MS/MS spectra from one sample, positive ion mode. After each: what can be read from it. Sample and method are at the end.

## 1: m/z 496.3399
86.0969 7 C5H12N+
104.1072 76 C5H14NO+
184.0730 100 C5H15NO4P+
478.3284 10 C24H49NO6P+ loss of H2O
496.3391 30 precursor
Interpretation: Lipid: LPC 16:0 (C24H50NO7P, [M+H]+). Branching and the place of the chain on the backbone are not determined. Observed at 407 s.

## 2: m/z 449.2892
85.0289 17 C4H5O2+
107.0855 16 C8H11+
109.1013 13 C8H13+
147.1163 14 C11H15+
173.1322 13 C13H17+
187.1478 31 C14H19+
241.1938 15 C18H25+
269.2261 100 C20H29+ loss of C6H12O6
287.2361 46 C20H31O+ loss of C6H10O5
337.3911 17
Interpretation: Ion formula C26H41O6+; adduct and structure open. Likely class: Prenol lipids. Observed at 367 s.

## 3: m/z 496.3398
86.0968 7 C5H12N+
104.1072 77 C5H14NO+
184.0730 100 C5H15NO4P+
313.2728 3
478.3281 10 C24H49NO6P+ loss of H2O
496.3388 32 precursor
Interpretation: [M+H]+ of LPC 16:0, C24H50NO7P (rule-based lipid annotation). Observed at 416 s.

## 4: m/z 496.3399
86.0968 9 C5H12N+
104.1072 87 C5H14NO+
184.0730 100 C5H15NO4P+
255.1734 3
478.3252 14
496.3393 34 precursor
Interpretation: Lipid: LPC 16:0 (C24H50NO7P, [M+H]+). Observed at 404 s.

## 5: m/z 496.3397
86.0967 7 C5H12N+
104.1071 79 C5H14NO+
184.0729 100 C5H15NO4P+
478.3280 9 C24H49NO6P+ loss of H2O
496.3386 28 precursor
Interpretation: LPC 16:0, C24H50NO7P, [M+H]+; lysophosphatidylcholine by its class-specific fragments. Observed at 409 s.

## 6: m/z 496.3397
86.0968 7 C5H12N+
104.1072 79 C5H14NO+
184.0730 100 C5H15NO4P+
478.3289 10 C24H49NO6P+ loss of H2O
496.3389 29 precursor
Interpretation: lysophosphatidylcholine; LPC 16:0; C24H50NO7P; [M+H]+. Observed at 416 s.

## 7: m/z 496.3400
86.0971 6 C5H12N+
104.1072 77 C5H14NO+
184.0731 100 C5H15NO4P+
411.9250 4
428.0153 4
478.3306 10 C24H49NO6P+ loss of H2O
496.3387 37 precursor
Interpretation: [M+H]+ of LPC 16:0, C24H50NO7P (rule-based lipid annotation). Observed at 403 s.

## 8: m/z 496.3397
86.0968 7 C5H12N+
104.1071 77 C5H14NO+
184.0730 100 C5H15NO4P+
478.3285 11 C24H49NO6P+ loss of H2O
496.3387 31 precursor
Interpretation: lysophosphatidylcholine; LPC 16:0; C24H50NO7P; [M+H]+. Observed at 414 s.

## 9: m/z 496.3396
86.0968 7 C5H12N+
104.1072 82 C5H14NO+
184.0730 100 C5H15NO4P+
478.3286 10 C24H49NO6P+ loss of H2O
496.3389 29 precursor
Interpretation: [M+H]+ of LPC 16:0, C24H50NO7P (rule-based lipid annotation). Observed at 411 s.

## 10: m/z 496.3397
86.0968 7 C5H12N+
104.1071 78 C5H14NO+
184.0730 100 C5H15NO4P+
313.2725 3
478.3281 10 C24H49NO6P+ loss of H2O
496.3388 28 precursor
Interpretation: lysophosphatidylcholine; LPC 16:0; C24H50NO7P; [M+H]+. Observed at 409 s.

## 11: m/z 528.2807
133.1013 10 C10H13+
145.1007 10 C11H13+
239.1785 10 C18H23+
241.1944 10 C18H25+
267.1750 18 C19H23O+
271.1692 12 C18H23O2+
285.1842 35 C19H25O2+
313.1795 18
331.1918 12 C23H25NO+•
349.2001 100 C20H29O5+ loss of C6H13NO5
Interpretation: Likely formula C26H38O10 ([M+NH4]+, ion C26H42NO10+). Observed at 327 s.

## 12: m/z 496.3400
86.0968 7 C5H12N+
104.1072 80 C5H14NO+
184.0730 100 C5H15NO4P+
478.3287 9 C24H49NO6P+ loss of H2O
496.3391 29 precursor
Interpretation: lysophosphatidylcholine; LPC 16:0; C24H50NO7P; [M+H]+. Branching and the place of the chain on the backbone are not determined. Observed at 406 s.

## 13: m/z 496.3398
86.0968 8 C5H12N+
104.1072 81 C5H14NO+
184.0730 100 C5H15NO4P+
313.2722 3
478.3285 11 C24H49NO6P+ loss of H2O
496.3390 30 precursor
Interpretation: lysophosphatidylcholine; LPC 16:0; C24H50NO7P; [M+H]+. Observed at 417 s.

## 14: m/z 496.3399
86.0968 7 C5H12N+
104.1072 80 C5H14NO+
184.0730 100 C5H15NO4P+
313.2731 3
478.3284 11 C24H49NO6P+ loss of H2O
496.3389 30 precursor
Interpretation: lysophosphatidylcholine; LPC 16:0; C24H50NO7P; [M+H]+. Observed at 412 s.

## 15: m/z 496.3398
86.0967 7 C5H12N+
104.1071 76 C5H14NO+
184.0729 100 C5H15NO4P+
478.3280 10 C24H49NO6P+ loss of H2O
496.3390 30 precursor
Interpretation: LPC 16:0, C24H50NO7P, [M+H]+; lysophosphatidylcholine by its class-specific fragments. The spectrum gives chain length, not branching or attachment site. Observed at 405 s.

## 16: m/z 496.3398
86.0968 8 C5H12N+
104.1071 79 C5H14NO+
184.0730 100 C5H15NO4P+
313.2736 3
478.3286 11 C24H49NO6P+ loss of H2O
496.3389 29 precursor
Interpretation: Fragments are those of a lysophosphatidylcholine. Mass fits LPC 16:0, C24H50NO7P, as [M+H]+. The spectrum gives chain length, not branching or attachment site. Observed at 408 s.

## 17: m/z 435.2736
93.0701 6 C7H9+
95.0855 7 C7H11+
125.0960 12 C8H13O+
127.0754 9 C7H11O2+
133.1011 6 C10H13+
149.0967 7 C10H13O+
187.0090 6
205.1231 7 C13H17O2+
417.2620 15 C25H37O5+ loss of H2O
435.2734 100 precursor
Interpretation: Best ion formula, uncertain: C25H39O6+. Observed at 341 s.

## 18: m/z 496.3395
86.0968 7 C5H12N+
104.1071 78 C5H14NO+
184.0730 100 C5H15NO4P+
478.3276 10 C24H49NO6P+ loss of H2O
496.3387 30 precursor
Interpretation: lysophosphatidylcholine; LPC 16:0; C24H50NO7P; [M+H]+. Observed at 410 s.

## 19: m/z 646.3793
109.1010 5 C8H13+
127.0384 3
145.0494 5 C6H9O4+
161.1319 4
173.1328 7 C13H17+
187.1479 36 C14H19+
269.2257 100 C20H29+
287.2362 44 C20H31O+
337.3687 4
337.4081 5
Interpretation: Likely formula C32H52O12 ([M+NH4]+, ion C32H56NO12+). Likely class: Prenol lipids. Observed at 366 s.

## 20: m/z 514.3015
111.0807 28 C7H11O+
225.1630 26 C17H21+
259.1690 46 C17H23O2+
269.1884 20 C19H25O+
281.1890 24 C20H25O+
287.1998 50 C19H27O2+
299.1996 94
305.2106 48 C19H29O3+
317.2104 100 C20H29O3+ loss of C6H15NO6
335.2207 36 C20H31O4+ loss of C6H13NO5
Interpretation: Likely formula C26H40O9 ([M+NH4]+, ion C26H44NO9+). Observed at 330 s.

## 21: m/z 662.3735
85.0287 11 C4H5O2+
120.9975 5
127.0390 7 C6H7O3+
145.0489 14 C6H9O4+
163.0604 9 C6H11O5+
235.8139 5
257.2256 100 C19H29+
285.2210 10 C20H29O+
303.2319 55 C20H31O2+
321.2419 8 C20H33O3+
Interpretation: Likely formula C32H52O13 ([M+NH4]+, ion C32H56NO13+). Likely class: Prenol lipids. Observed at 353 s.

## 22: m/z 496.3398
86.0968 7 C5H12N+
104.1072 81 C5H14NO+
184.0730 100 C5H15NO4P+
313.2726 4
478.3278 11 C24H49NO6P+ loss of H2O
496.3387 31 precursor
Interpretation: Fragments are those of a lysophosphatidylcholine. Mass fits LPC 16:0, C24H50NO7P, as [M+H]+. Observed at 418 s.

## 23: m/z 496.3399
86.0968 8 C5H12N+
104.1071 80 C5H14NO+
184.0729 100 C5H15NO4P+
313.2727 3
478.3294 12 C24H49NO6P+ loss of H2O
496.3384 28 precursor
Interpretation: Level 3: LPC 16:0 | C24H50NO7P | [M+H]+. Observed at 405 s.

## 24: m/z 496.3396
86.0968 7 C5H12N+
104.1071 82 C5H14NO+
184.0729 100 C5H15NO4P+
478.3286 10 C24H49NO6P+ loss of H2O
496.3388 31 precursor
Interpretation: Lipid: LPC 16:0 (C24H50NO7P, [M+H]+). Branching and the place of the chain on the backbone are not determined. Observed at 418 s.

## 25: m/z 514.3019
95.0859 12 C7H11+
201.1632 13 C15H21+
219.1382 10 C14H19O2+
229.1947 10 C17H25+
257.1891 15 C18H25O+
275.2001 75 C18H27O2+
289.2165 14 C19H29O2+
299.1995 33
317.2102 24 C20H29O3+ loss of C6H15NO6
335.2208 100 C20H31O4+ loss of C6H13NO5
Interpretation: Likely formula C26H40O9 ([M+NH4]+, ion C26H44NO9+). Observed at 343 s.

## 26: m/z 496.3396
86.0968 7 C5H12N+
104.1072 82 C5H14NO+
184.0730 100 C5H15NO4P+
313.2730 4
478.3290 9 C24H49NO6P+ loss of H2O
496.3387 29 precursor
Interpretation: lysophosphatidylcholine; LPC 16:0; C24H50NO7P; [M+H]+. Observed at 415 s.

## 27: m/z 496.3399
86.0968 6 C5H12N+
104.1072 78 C5H14NO+
184.0730 100 C5H15NO4P+
478.3292 10 C24H49NO6P+ loss of H2O
496.3393 30 precursor
Interpretation: Lipid: LPC 16:0 (C24H50NO7P, [M+H]+). Observed at 404 s.

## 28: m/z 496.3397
86.0968 7 C5H12N+
104.1071 81 C5H14NO+
184.0730 100 C5H15NO4P+
478.3279 10 C24H49NO6P+ loss of H2O
496.3388 30 precursor
Interpretation: Level 3: LPC 16:0 | C24H50NO7P | [M+H]+. Branching and the place of the chain on the backbone are not determined. Observed at 410 s.

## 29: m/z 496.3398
86.0968 8 C5H12N+
104.1071 80 C5H14NO+
184.0730 100 C5H15NO4P+
313.2725 3
478.3281 10 C24H49NO6P+ loss of H2O
496.3388 30 precursor
Interpretation: Level 3: LPC 16:0 | C24H50NO7P | [M+H]+. Observed at 415 s.

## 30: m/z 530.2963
199.1479 5 C15H19+
217.1218 7 C14H17O2+
227.1784 6 C17H23+
245.1527 3
245.1900 7 C17H25O+
259.2064 12 C18H27O+
269.1897 4
287.1996 47 C19H27O2+
305.2107 100 C19H29O3+
333.2051 30 C20H29O4+ loss of C6H15NO6
Interpretation: Likely formula C26H40O10 ([M+NH4]+, ion C26H44NO10+). Observed at 342 s.

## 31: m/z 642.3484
71.0497 49 C4H7O+
85.0288 100 C4H5O2+
129.0545 68 C6H9O3+
147.0647 28 C6H11O4+
164.0918 12 C6H14NO4+
189.1271 20 C13H17O+
253.1942 11 C19H25+
271.2050 60 C19H27O+
299.1997 75 C20H27O2+
409.2364 20
Interpretation: Likely formula C32H48O12 ([M+NH4]+, ion C32H52NO12+). Likely class: Prenol lipids. Observed at 350 s.

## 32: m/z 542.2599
217.1216 7 C14H17O2+
227.1792 5 C17H23+
253.1585 10 C18H21O+
255.1739 10 C18H23O+
271.1692 15 C18H23O2+
273.1843 11 C18H25O2+
299.1633 22 C19H23O3+
317.1742 96 C19H25O4+
345.1688 100 C20H25O5+ loss of C6H15NO6
363.1799 30 C20H27O6+ loss of C6H13NO5
Interpretation: Likely formula C26H36O11 ([M+NH4]+, ion C26H40NO11+). Observed at 340 s.

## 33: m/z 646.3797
85.0289 5 C4H5O2+
109.1015 6 C8H13+
159.1171 5 C12H15+
173.1323 8 C13H17+
187.1478 33 C14H19+
269.2258 100 C20H29+
287.2367 45 C20H31O+
337.3834 8 C24H49+
337.4192 7
646.3797 6 precursor
Interpretation: Likely formula C32H52O12 ([M+NH4]+, ion C32H56NO12+). Likely class: Prenol lipids. Observed at 367 s.

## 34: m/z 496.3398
86.0968 7 C5H12N+
104.1072 79 C5H14NO+
184.0730 100 C5H15NO4P+
313.2730 3
478.3284 9 C24H49NO6P+ loss of H2O
496.3390 30 precursor
Interpretation: Level 3: LPC 16:0 | C24H50NO7P | [M+H]+. Observed at 412 s.

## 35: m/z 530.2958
217.1217 7 C14H17O2+
227.1772 7
245.1539 7 C16H21O2+
245.1895 9 C17H25O+
259.2050 10 C18H27O+
287.2000 46 C19H27O2+
297.1834 4
305.2104 100 C19H29O3+
315.1960 4
333.2050 19 C20H29O4+ loss of C6H15NO6
Interpretation: Likely formula C26H40O10 ([M+NH4]+, ion C26H44NO10+). Observed at 341 s.

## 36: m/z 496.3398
86.0968 7 C5H12N+
104.1071 78 C5H14NO+
184.0730 100 C5H15NO4P+
313.2729 3
478.3284 9 C24H49NO6P+ loss of H2O
496.3389 26 precursor
Interpretation: lysophosphatidylcholine; LPC 16:0; C24H50NO7P; [M+H]+. Observed at 413 s.

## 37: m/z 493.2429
81.0703 41 C6H9+
239.1794 48 C18H23+
255.1733 54 C18H23O+
257.1905 31 C18H25O+
267.1747 52 C19H23O+
285.1845 100 C19H25O2+
313.1792 49 C20H25O3+ loss of C6H12O6
337.3358 42
337.3682 46
475.2657 73
Interpretation: Ion formula C26H37O9+; adduct and structure open. Observed at 359 s.

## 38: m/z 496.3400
86.0969 7 C5H12N+
104.1072 84 C5H14NO+
184.0731 100 C5H15NO4P+
313.2719 3
478.3278 10 C24H49NO6P+ loss of H2O
496.3390 31 precursor
Interpretation: LPC 16:0, C24H50NO7P, [M+H]+; lysophosphatidylcholine by its class-specific fragments. Observed at 407 s.

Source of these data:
Sample origin: Wollemia nobilis
Instrument: Orbitrap Fusion
This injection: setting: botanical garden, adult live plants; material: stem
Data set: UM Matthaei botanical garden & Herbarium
